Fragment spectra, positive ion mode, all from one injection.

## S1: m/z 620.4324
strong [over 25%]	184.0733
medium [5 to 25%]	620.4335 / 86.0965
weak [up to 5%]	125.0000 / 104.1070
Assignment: [M+H]+ of PC 24:1, C32H62NO8P. Estimated probability 1.00. RT 5.7 min.
Annotated peaks: 620.4335: C32H63NO8P+ precursor; 125.0000: C2H6O4P+; 86.0965: C5H12N+

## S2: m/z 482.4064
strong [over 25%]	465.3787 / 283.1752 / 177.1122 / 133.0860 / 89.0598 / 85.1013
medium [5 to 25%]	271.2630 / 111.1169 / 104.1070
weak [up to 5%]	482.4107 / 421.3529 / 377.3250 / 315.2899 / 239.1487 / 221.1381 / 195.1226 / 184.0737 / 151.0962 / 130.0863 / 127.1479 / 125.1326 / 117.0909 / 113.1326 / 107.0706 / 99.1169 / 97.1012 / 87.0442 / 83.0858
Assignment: Likely formula C25H52O7 ([M+NH4]+, ion C25H56NO7+). Likely class: Organooxygen compounds. Estimated probability 0.99. RT 5.8 min.
Possible structures for C25H52O7 [M+NH4]+ (probability): 30% CCCCCCCCCCCCCOCCOCCOCCOCCOCCOCCO; 9% CC(C)CCCCCCCCCCOCCOCCOCCOCCOCCOCCO; 61% something else
Annotated peaks: 482.4107: C25H56NO7+ precursor; 465.3787: C25H53O7+ loss of NH3; 283.1752: C12H27O7+; 239.1487: C10H23O6+; 195.1226: C8H19O5+; 111.1169: C8H15+; 99.1169: C7H15+; 85.1013: C6H13+

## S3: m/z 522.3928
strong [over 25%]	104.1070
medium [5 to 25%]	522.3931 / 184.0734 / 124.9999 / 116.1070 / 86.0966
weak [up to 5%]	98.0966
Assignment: [M+H]+ of LPC O-19:1, C27H56NO6P. Estimated probability 0.95. RT 5.8 min.
Annotated peaks: 522.3931: C27H57NO6P+ precursor; 124.9999: C2H6O4P+; 116.1070: C6H14NO+; 104.1070: C5H14NO+; 86.0966: C5H12N+

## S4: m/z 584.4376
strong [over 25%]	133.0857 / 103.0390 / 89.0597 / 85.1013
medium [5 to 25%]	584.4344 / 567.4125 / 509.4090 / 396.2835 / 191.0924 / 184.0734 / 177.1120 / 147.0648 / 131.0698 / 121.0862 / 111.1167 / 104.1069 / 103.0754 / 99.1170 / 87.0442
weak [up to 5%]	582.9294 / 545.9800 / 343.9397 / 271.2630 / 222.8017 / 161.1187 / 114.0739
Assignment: Likely formula C29H58O10 ([M+NH4]+, ion C29H62NO10+). Estimated probability 0.94. RT 5.8 min.
Possible structures for C29H58O10 [M+NH4]+ (probability): 23% CCCCCCCCCCCCCOCCOCCOCCOCCOCCOCCOCCOCC(=O)O; 77% something else
Annotated peaks: 584.4344: C29H62NO10+ precursor; 567.4125: C29H59O10+ loss of NH3; 271.2630: C17H35O2+; 191.0924: C8H15O5+; 177.1120: C8H17O4+; 147.0648: C6H11O4+; 133.0857: C6H13O3+; 131.0698: C6H11O3+; 121.0862: C5H13O3+; 111.1167: C8H15+; 103.0754: C5H11O2+; 103.0390: C4H7O3+; 99.1170: C7H15+; 89.0597: C4H9O2+; 87.0442: C4H7O2+; 85.1013: C6H13+

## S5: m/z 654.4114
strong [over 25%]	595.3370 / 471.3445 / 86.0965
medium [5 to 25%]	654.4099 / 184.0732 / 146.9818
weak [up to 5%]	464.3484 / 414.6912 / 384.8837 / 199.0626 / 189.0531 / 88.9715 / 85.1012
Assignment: Ion formula probably C33H62NNaO8P+. RT 5.8 min.
Annotated peaks: 654.4099: C33H62NNaO8P+ precursor; 595.3370: C30H53NaO8P+ loss of C3H9N; 146.9818: C2H5NaO4P+; 86.0965: C5H12N+

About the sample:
Organism: Tunicata
Acquired on: Q Exactive
Preparation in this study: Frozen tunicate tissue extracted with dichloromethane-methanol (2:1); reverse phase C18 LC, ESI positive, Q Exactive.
This injection: strain: Didemnum sp - Yellow; method: C18 reverse phase, ESI positive, Q Exactive; extract: dichloromethane-methanol (2:1); material: tunicate tissue
Project: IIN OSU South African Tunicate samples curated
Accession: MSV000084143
